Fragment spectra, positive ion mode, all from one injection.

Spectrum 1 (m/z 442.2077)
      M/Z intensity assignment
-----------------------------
  70.0659      3103
 167.0705      4451 C9H11O3+
 175.0755      2279 C11H11O2+
 177.0912      2289 C11H13O2+
 179.0706      3972 C10H11O3+
 193.0863     10000 C11H13O3+
 205.0862      2532 C12H13O3+
 217.1183      1925
 235.0970      2771 C13H15O4+
 359.1490      2512
Annotation?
The ion is C21H32NO9+. (p = 0.99). Elutes at 457 s.

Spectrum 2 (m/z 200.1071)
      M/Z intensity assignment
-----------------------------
  74.0972       376
  79.0549       353
 105.0704     10000 C8H9+ (loss of C5H5NO)
 106.0737      1207
 119.0859       547 C9H11+ (loss of C4H3NO)
 137.0963       480
 145.1014       357
 159.0920       374
 173.0599       461
 200.1075      3667 precursor
Annotation?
The ion is C13H14NO+. (p = 0.96). Elutes at 458 s.

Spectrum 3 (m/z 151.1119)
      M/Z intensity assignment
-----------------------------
  81.0706      9942 C6H9+ (loss of C4H6O)
  91.0549      6568 C7H7+ (loss of C3H8O)
  93.0705      5528 C7H9+ (loss of C3H6O)
 105.0704      6887 C8H9+ (loss of C2H6O)
 107.0860      5896 C8H11+ (loss of C2H4O)
 109.0653      9125 C7H9O+ (loss of C3H6)
 123.0809      6371 C8H11O+ (loss of C2H4)
 124.0762      5707
 134.0603      8580
 151.1120     10000 precursor
Annotation?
The ion is C10H15O+. (p = 1.00). Elutes at 458 s.

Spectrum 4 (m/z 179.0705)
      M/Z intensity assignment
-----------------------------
  85.0291       753 C4H5O2+ (loss of C6H6O)
  91.0548     10000 C7H7+ (loss of C3H4O3)
  92.0582      1080
 108.0813       741
 136.0760       563
 136.1122       546
 137.0601       685 C8H9O2+ (loss of C2H2O)
 147.0443       768 C9H7O2+ (loss of CH4O)
 161.0599       701 C10H9O2+ (loss of H2O)
 179.0706      2817 precursor
What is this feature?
The ion is C10H11O3+. (p = 1.00) Co-elutes with scan 1, which gives this ion as a fragment: possibly formed in the source. Elutes at 460 s.

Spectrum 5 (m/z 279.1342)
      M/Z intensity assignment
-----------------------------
 120.0812      7573 C8H10N+
 136.0760      3538 C8H10NO+
 138.0917      3296 C8H12NO+
 149.0237     10000 C8H5O3+
 232.0970      2092 C13H14NO3+ (loss of CH5NO)
 233.1289      3279 C13H17N2O2+ (loss of CH2O2)
 244.0975      7852 C14H14NO3+ (loss of H2O + NH3)
 251.1396      2018 C13H19N2O3+ (loss of CO)
 261.1240      2964 C14H17N2O3+ (loss of H2O)
 279.1342      6128 precursor
Which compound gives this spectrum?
Tentative composition C14H19N2O4+. (p = 0.84). Elutes at 460 s.

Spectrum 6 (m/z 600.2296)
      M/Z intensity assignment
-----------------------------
  70.0658      3799
  85.0290      3088 C4H5O2+
  86.0970      4204
 209.0808      3838 C11H13O4+
 219.0658      2529 C12H11O4+
 241.0865      4370 C15H13O3+
 249.0760      2524 C13H13O5+
 249.1128      5195 C14H17O4+
 259.0971     10000 C15H15O4+
 421.1510      4907 C21H25O9+
Best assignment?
The ion is C27H38NO14+. (p = 0.99). Elutes at 461 s.

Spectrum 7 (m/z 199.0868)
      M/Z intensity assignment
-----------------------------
  74.0972      1111
  93.0706      1011
 100.0764       455
 105.0706       209
 123.1173       338
 154.0656       642 C11H8N+ (loss of CH3NO)
 181.0764     10000 C12H9N2+ (loss of H2O)
 182.0800      2057
 199.0871      5845 precursor
What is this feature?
Likely formula C12H10N2O ([M+H]+, ion C12H11N2O+). (p = 0.96). Elutes at 463 s.
Chance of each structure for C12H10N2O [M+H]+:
OCc1nccc2c1[nH]c1ccccc12 (18%)
9H-pyrido[3,4-b]indol-3-ylmethanol, OCc1cc2c(cn1)[nH]c1ccccc12 (9%)
none of these (73%)

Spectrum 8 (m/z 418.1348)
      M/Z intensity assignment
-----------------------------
  91.0549     10000   C7H7+
  95.0133      2089 C5H3O2+
 117.0703      2228   C9H9+
 129.0187      2581 C5H5O4+
 145.0651      4766 C10H9O+
 159.0292      2217 C6H7O5+
 179.0706      6084 C10H11O3+
 337.0922      2025 C16H17O8+ (loss of CH7NO3)
 383.0980      9863 C17H19O10+ (loss of H2O + NH3)
 384.1017      2695
What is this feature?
Likely formula C17H20O11 ([M+NH4]+, ion C17H24NO11+). (p = 0.99). Elutes at 463 s.

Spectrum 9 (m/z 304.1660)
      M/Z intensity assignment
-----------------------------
  55.0552       526   C4H7+
  72.0816     10000 C4H10N+ valine immonium
  91.0549       675
 146.0603      2147 C9H8NO+
 159.0920       408 C10H11N2+ tryptophan immonium
 188.0710      7358 C11H10NO2+ (*C(Cc1c[nH]c2ccccc12)C(=O)O)
 189.0745      1111
 205.0976      5654 C11H13N2O2+ (*NC(Cc1c[nH]c2ccccc12)C(=O)O)
 206.1007       718
 304.1666      3909 precursor
Best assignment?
C16H21N3O3, seen as [M+H]+. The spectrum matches Val-trp, CC(C)C(N)C(=O)NC(Cc1c[nH]c2ccccc12)C(=O)O (MSI level 2). Compound class: Carboxylic acids and derivatives. Elutes at 463 s.

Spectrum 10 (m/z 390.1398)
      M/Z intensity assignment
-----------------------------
  71.0863      1146  C5H11+
  85.0291       769 C4H5O2+
 107.0497     10000  C7H7O+
 107.0605      1777
 108.0529       745
 127.0392       919 C6H7O3+
 137.0600      1021 C8H9O2+
 149.0237      7651 C8H5O3+
 167.0342      1305 C8H7O4+
 279.0984       739
What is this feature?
Likely formula C16H20O10 ([M+NH4]+, ion C16H24NO10+). (p = 0.95). Elutes at 463 s.
Chance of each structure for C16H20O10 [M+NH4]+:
O=C(O)CC(=O)OCC1OC(Oc2ccccc2CO)C(O)C(O)C1O (in silico) (14%)
none of these (86%)

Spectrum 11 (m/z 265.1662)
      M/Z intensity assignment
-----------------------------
 109.0290      5293 C6H5O2+
 140.0710      1656 C7H10NO2+
 178.0866      4780 C10H12NO2+ (loss of C3H9N3)
 192.1023      6265 C11H14NO2+ (loss of C2H7N3)
 205.1339     10000 C12H17N2O+ (loss of CH4N2O)
 206.1185      4907 C12H16NO2+ (loss of CH5N3)
 206.1377      1649
 230.1298      2266 C13H16N3O+ (loss of H2O + NH3)
 248.1390      1451
 265.1669      7930 precursor
Annotation?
Level 4: C13H20N4O2 | [M+H]+. Elutes at 464 s.

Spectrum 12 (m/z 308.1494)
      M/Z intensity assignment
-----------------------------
  84.0451      4993 C4H6NO+
  91.0548      2467   C7H7+
 105.0703      2649   C8H9+
 107.0497      8960  C7H7O+
 128.0713      2749 C6H10NO2+
 156.0656      2517 C7H10NO3+
 157.0768      2339
 174.0766     10000 C7H12NO4+
 203.0823      5005
 308.1517      3967 precursor
Annotation?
The ion is C16H22NO5+. (p = 0.99). Elutes at 465 s.

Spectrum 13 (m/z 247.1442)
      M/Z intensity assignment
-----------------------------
 108.0813       771 C7H10N+
 127.0392       636
 161.1075      3645 C10H13N2+ (loss of C4H6O2)
 162.1154      9326 C10H14N2+•
 163.1190      1277
 203.1546      1317 C13H19N2+ (loss of CO2)
 206.0815      1132
 229.1340      2354 C14H17N2O+ (loss of H2O)
 230.1376       693
 247.1446     10000 precursor
Which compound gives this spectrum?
The ion is C14H19N2O2+. (p = 0.94). Elutes at 466 s.

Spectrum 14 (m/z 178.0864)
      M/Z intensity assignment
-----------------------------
  91.0548      3477 C7H7+ (loss of C3H5NO2)
 118.0657       663
 132.0448      1584 C8H6NO+ (loss of C2H6O)
 132.0811      2854 C9H10N+ (loss of CH2O2)
 142.0654       644 C10H8N+ (loss of 2 H2O)
 147.0444       573
 149.0600       484
 160.0759     10000 C10H10NO+ (loss of H2O)
 161.0797      1924
 178.0865      1807 precursor
Identity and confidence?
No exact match. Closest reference: N-Methylanthranilic Acid, CNc1ccccc1C(=O)O ([M+H]+ 152.0706), shifted by +26.0157 (+C2H2). Likely C10H11NO2, observed as [M+H]+. Likely change: C2H2 more (two carbons and a double bond). The link is tentative. May be an in-source fragment of scan 11. Elutes at 466 s.

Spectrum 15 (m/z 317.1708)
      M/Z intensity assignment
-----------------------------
  83.0611      3311 C4H7N2+
  84.0450      9331 C4H6NO+
  97.1018      2502  C7H13+
 129.0662      5269 C5H9N2O2+
 130.0502     10000 C5H8NO3+
 147.0766      3694 C5H11N2O3+
 170.1178      4243 C9H16NO2+
 281.1501      3936 C14H21N2O4+ (loss of 2 H2O)
 299.1608      2507 C14H23N2O5+ (loss of H2O)
 317.1730      2384 precursor
Identity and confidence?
Likely formula C14H24N2O6 ([M+H]+, ion C14H25N2O6+). (p = 1.00). Elutes at 466 s.
Chance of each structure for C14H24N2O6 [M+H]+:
NC(=O)CCC(NC(=O)CCCCCCCC(=O)O)C(=O)O (in silico) (20%)
none of these (80%)

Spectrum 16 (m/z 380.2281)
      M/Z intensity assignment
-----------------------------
  70.0659      8130
  71.0499      4546  C4H7O+
  81.0706      2041   C6H9+
 107.0496      2482  C7H7O+
 140.0709      5190
 147.1173      1842 C11H15+
 165.1277     10000 C11H17O+
 168.0658      1925 C8H10NO3+
 183.1383      5698 C11H19O2+
 265.1187      3262
What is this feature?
The ion is C17H34NO8+. (p = 0.97). Elutes at 467 s.

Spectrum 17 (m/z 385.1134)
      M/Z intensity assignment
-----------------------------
  85.0291      2791 C4H5O2+
  91.0549     10000   C7H7+
  97.0290      2913 C5H5O2+
 115.0394      3261 C5H7O3+
 117.0704      2577   C9H9+
 133.0499      2099 C5H9O4+
 145.0650      3701 C10H9O+
 161.0599      3147 C10H9O2+
 179.0708      3865 C10H11O3+
 321.0977      2907 C16H17O7+ (loss of CH2O2 + H2O)
Best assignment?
Tentative composition C17H21O10+. (p = 0.82). Elutes at 467 s.

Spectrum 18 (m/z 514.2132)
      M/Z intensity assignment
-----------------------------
  70.0659      9663
  85.0290      9517 C4H5O2+
  86.0972      5845
  87.0083      4722 C3H3O3+
  97.0291      6279 C5H5O2+
 105.0187      9546 C3H5O4+
 127.0396     10000 C6H7O3+
 145.0497      5049 C6H9O4+
 231.0502      4756 C9H11O7+
 249.0611      8179 C9H13O8+
Which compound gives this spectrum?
The ion is C20H36NO14+. (p = 1.00). Elutes at 467 s.

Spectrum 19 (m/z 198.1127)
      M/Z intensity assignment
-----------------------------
  74.0972      1643 C4H12N+
  93.0706       414   C7H9+
 100.0763       479 C5H10NO+ (loss of C5H6O2)
 109.1017       883 C8H13+ (loss of C2H3NO3)
 124.0762       567 C7H10NO+ (loss of C3H6O2)
 152.1073      4812 C9H14NO+ (loss of CH2O2)
 153.1109       698
 180.1023     10000 C10H14NO2+ (loss of H2O)
 181.1063      1687
 198.1132       618 precursor
Which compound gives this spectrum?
Likely formula C10H15NO3 ([M+H]+, ion C10H16NO3+). (p = 0.91). Elutes at 469 s.

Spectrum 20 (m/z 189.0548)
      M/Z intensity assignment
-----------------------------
 103.0548      1742 C8H7+ (loss of C3H2O3)
 115.0547      1617 C9H7+ (loss of C2H2O3)
 117.0703      5068 C9H9+ (loss of C2O3)
 118.0736       781
 145.0651     10000 C10H9O+ (loss of CO2)
 146.0685      1708
 149.0236       745 C8H5O3+ (loss of C3H4)
 155.0607       924
 171.0443      2064 C11H7O2+ (loss of H2O)
 189.0545      1008 precursor
What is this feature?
The ion is C11H9O3+. (p = 1.00). Elutes at 469 s.

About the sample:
Organism or sample type: Cyrtopodium glutiniferum
Acquired on: Q Exactive Plus
Study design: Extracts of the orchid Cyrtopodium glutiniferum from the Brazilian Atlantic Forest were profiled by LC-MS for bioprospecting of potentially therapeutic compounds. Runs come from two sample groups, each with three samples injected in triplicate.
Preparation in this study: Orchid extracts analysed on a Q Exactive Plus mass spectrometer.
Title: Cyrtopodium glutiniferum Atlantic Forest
